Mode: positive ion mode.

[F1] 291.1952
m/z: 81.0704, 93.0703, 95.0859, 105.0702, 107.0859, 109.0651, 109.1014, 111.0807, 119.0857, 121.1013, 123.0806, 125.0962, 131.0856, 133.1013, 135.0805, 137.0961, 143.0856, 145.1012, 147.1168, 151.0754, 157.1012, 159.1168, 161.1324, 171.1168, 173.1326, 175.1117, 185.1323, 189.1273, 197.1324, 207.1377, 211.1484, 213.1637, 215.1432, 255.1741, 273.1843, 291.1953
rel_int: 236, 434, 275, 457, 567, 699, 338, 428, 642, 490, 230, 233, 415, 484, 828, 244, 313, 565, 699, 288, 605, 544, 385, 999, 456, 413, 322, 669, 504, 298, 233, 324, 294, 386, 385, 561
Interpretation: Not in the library, but it fragments like Normethandrone (CC1(O)CCC2C3CCC4=CC(=O)CCC4C3CCC21C) offset by +1.9793 = +O -CH2. Likely C18H26O3, observed as [M+H]+. The formula is firmer than the structure. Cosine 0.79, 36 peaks. RT = 7.7 min.
Fragment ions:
  m/z 81.0704 C6H9+
  m/z 93.0703 C7H9+
  m/z 95.0859 C7H11+
  m/z 105.0702 C8H9+
  m/z 107.0859 C8H11+
  m/z 109.0651 C7H9O+
  m/z 109.1014 C8H13+
  m/z 111.0807 C7H11O+
  m/z 119.0857 C9H11+
  m/z 121.1013 C9H13+
  m/z 123.0806 C8H11O+
  m/z 125.0962 C8H13O+
  m/z 131.0856 C10H11+
  m/z 133.1013 C10H13+
  m/z 135.0805 C9H11O+
  m/z 137.0961 C9H13O+
  m/z 143.0856 C11H11+
  m/z 145.1012 C11H13+
  m/z 147.1168 C11H15+
  m/z 151.0754 C9H11O2+
  m/z 157.1012 C12H13+
  m/z 159.1168 C12H15+
  m/z 161.1324 C12H17+
  m/z 171.1168 C13H15+
  m/z 173.1326 C13H17+
  m/z 175.1117 C12H15O+
  m/z 185.1323 C14H17+
  m/z 197.1324 C15H17+ loss of C3H10O3
  m/z 211.1484 C16H19+ loss of C2H8O3
  m/z 213.1637 C16H21+ loss of C2H6O3
  m/z 215.1432 C15H19O+ loss of C3H8O2
  m/z 255.1741 C18H23O+ loss of 2 H2O
  m/z 273.1843 C18H25O2+ loss of H2O
  m/z 291.1953 C18H27O3+ (precursor)

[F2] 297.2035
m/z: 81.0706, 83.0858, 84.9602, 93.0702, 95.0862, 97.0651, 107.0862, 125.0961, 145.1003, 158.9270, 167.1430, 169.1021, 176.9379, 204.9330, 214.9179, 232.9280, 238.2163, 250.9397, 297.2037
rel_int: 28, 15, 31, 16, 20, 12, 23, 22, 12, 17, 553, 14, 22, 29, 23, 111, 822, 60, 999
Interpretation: Unknown. RT = 7.6 min

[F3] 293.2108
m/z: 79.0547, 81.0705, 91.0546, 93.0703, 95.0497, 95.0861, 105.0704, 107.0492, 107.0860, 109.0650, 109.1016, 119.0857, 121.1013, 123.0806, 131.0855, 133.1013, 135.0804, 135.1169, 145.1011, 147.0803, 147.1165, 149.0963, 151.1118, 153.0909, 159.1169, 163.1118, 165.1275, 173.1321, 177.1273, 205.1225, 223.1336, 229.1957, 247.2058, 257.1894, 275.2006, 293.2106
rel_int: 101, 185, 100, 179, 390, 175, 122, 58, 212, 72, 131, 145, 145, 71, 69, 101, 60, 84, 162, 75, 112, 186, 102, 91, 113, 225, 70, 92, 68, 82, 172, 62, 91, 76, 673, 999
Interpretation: Composition C18H29O3+; not identified further. RT = 7.8 min.
Fragment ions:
  m/z 79.0547 C6H7+
  m/z 81.0705 C6H9+
  m/z 91.0546 C7H7+
  m/z 93.0703 C7H9+
  m/z 95.0497 C6H7O+
  m/z 95.0861 C7H11+
  m/z 105.0704 C8H9+
  m/z 107.0492 C7H7O+
  m/z 107.0860 C8H11+
  m/z 109.0650 C7H9O+
  m/z 109.1016 C8H13+
  m/z 119.0857 C9H11+
  m/z 121.1013 C9H13+
  m/z 123.0806 C8H11O+
  m/z 131.0855 C10H11+
  m/z 133.1013 C10H13+
  m/z 135.0804 C9H11O+
  m/z 135.1169 C10H15+
  m/z 145.1011 C11H13+
  m/z 147.0803 C10H11O+
  m/z 147.1165 C11H15+
  m/z 149.0963 C10H13O+
  m/z 151.1118 C10H15O+
  m/z 153.0909 C9H13O2+
  m/z 159.1169 C12H15+
  m/z 163.1118 C11H15O+
  m/z 165.1275 C11H17O+
  m/z 173.1321 C13H17+
  m/z 177.1273 C12H17O+
  m/z 205.1225 C13H17O2+ loss of C5H12O
  m/z 223.1336 C13H19O3+ loss of C5H10
  m/z 229.1957 C17H25+ loss of CH2O2 + H2O
  m/z 247.2058 C17H27O+ loss of CH2O2
  m/z 257.1894 C18H25O+ loss of 2 H2O
  m/z 275.2006 C18H27O2+ loss of H2O
  m/z 293.2106 C18H29O3+ (precursor)

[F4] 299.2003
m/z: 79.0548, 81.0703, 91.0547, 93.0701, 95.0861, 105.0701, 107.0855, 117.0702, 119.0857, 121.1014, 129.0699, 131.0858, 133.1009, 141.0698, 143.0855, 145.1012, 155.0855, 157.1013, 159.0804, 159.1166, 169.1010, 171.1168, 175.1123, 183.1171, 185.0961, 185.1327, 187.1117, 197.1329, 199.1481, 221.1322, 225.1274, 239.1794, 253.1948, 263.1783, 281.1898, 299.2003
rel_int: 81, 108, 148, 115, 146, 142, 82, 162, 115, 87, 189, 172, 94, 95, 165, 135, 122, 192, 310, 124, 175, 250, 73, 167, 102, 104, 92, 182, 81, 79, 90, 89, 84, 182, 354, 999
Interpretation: Level 3: related to the [M+H-H2O]+ ion of 7-hydroxy-10-(hydroxymethyl)-4,8,11,15-tetramethylbicyclo[11.2.0]pentadeca-4,8,14-trien-6-one, CC1=CC(=O)C(O)C(C)=CC(CO)C(C)CC2C=C(C)C2CC1, with -H2 (-2.0157 Da). Ion formula C20H27O2+. The link is tentative. RT = 7.9 min.
Fragment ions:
  m/z 79.0548 C6H7+
  m/z 81.0703 C6H9+
  m/z 91.0547 C7H7+
  m/z 93.0701 C7H9+
  m/z 95.0861 C7H11+
  m/z 105.0701 C8H9+
  m/z 107.0855 C8H11+
  m/z 117.0702 C9H9+
  m/z 119.0857 C9H11+
  m/z 121.1014 C9H13+
  m/z 129.0699 C10H9+
  m/z 131.0858 C10H11+
  m/z 133.1009 C10H13+
  m/z 141.0698 C11H9+
  m/z 143.0855 C11H11+
  m/z 145.1012 C11H13+
  m/z 155.0855 C12H11+
  m/z 157.1013 C12H13+
  m/z 159.0804 C11H11O+
  m/z 159.1166 C12H15+
  m/z 169.1010 C13H13+
  m/z 171.1168 C13H15+
  m/z 175.1123 C12H15O+
  m/z 183.1171 C14H15+
  m/z 185.0961 C13H13O+
  m/z 185.1327 C14H17+
  m/z 187.1117 C13H15O+
  m/z 197.1329 C15H17+
  m/z 199.1481 C15H19+
  m/z 221.1322 C17H17+ loss of C3H10O2
  m/z 225.1274 C16H17O+ loss of C4H10O
  m/z 253.1948 C19H25+ loss of CH2O2
  m/z 281.1898 C20H25O+ loss of H2O
  m/z 299.2003 C20H27O2+ (precursor)

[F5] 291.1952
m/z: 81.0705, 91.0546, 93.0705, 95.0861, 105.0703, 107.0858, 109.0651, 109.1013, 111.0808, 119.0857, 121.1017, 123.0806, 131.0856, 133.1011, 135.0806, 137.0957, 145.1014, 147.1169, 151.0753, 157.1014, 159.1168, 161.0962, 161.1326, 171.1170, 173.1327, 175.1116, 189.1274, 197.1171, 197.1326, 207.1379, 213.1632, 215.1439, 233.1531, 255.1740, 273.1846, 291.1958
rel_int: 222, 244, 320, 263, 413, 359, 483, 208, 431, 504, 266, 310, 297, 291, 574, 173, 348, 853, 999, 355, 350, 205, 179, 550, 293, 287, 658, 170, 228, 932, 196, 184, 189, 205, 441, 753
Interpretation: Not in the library, but it fragments like Normethandrone (CC1(O)CCC2C3CCC4=CC(=O)CCC4C3CCC21C) offset by +1.9793 = +O -CH2. Formula C18H26O3, [M+H]+. The scaffold is a hypothesis. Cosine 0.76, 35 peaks. RT = 8.0 min.
Fragment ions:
  m/z 81.0705 C6H9+
  m/z 91.0546 C7H7+
  m/z 93.0705 C7H9+
  m/z 95.0861 C7H11+
  m/z 105.0703 C8H9+
  m/z 107.0858 C8H11+
  m/z 109.0651 C7H9O+
  m/z 109.1013 C8H13+
  m/z 111.0808 C7H11O+
  m/z 119.0857 C9H11+
  m/z 121.1017 C9H13+
  m/z 123.0806 C8H11O+
  m/z 131.0856 C10H11+
  m/z 133.1011 C10H13+
  m/z 135.0806 C9H11O+
  m/z 137.0957 C9H13O+
  m/z 145.1014 C11H13+
  m/z 147.1169 C11H15+
  m/z 151.0753 C9H11O2+
  m/z 157.1014 C12H13+
  m/z 159.1168 C12H15+
  m/z 161.0962 C11H13O+
  m/z 161.1326 C12H17+
  m/z 171.1170 C13H15+
  m/z 173.1327 C13H17+
  m/z 175.1116 C12H15O+
  m/z 197.1326 C15H17+ loss of C3H10O3
  m/z 213.1632 C16H21+ loss of C2H6O3
  m/z 215.1439 C15H19O+ loss of C3H8O2
  m/z 233.1531 C15H21O2+ loss of C3H6O
  m/z 255.1740 C18H23O+ loss of 2 H2O
  m/z 273.1846 C18H25O2+ loss of H2O
  m/z 291.1958 C18H27O3+ (precursor)

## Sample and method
Source given for the study: environmental samples
Instrument: Q Exactive
Preparation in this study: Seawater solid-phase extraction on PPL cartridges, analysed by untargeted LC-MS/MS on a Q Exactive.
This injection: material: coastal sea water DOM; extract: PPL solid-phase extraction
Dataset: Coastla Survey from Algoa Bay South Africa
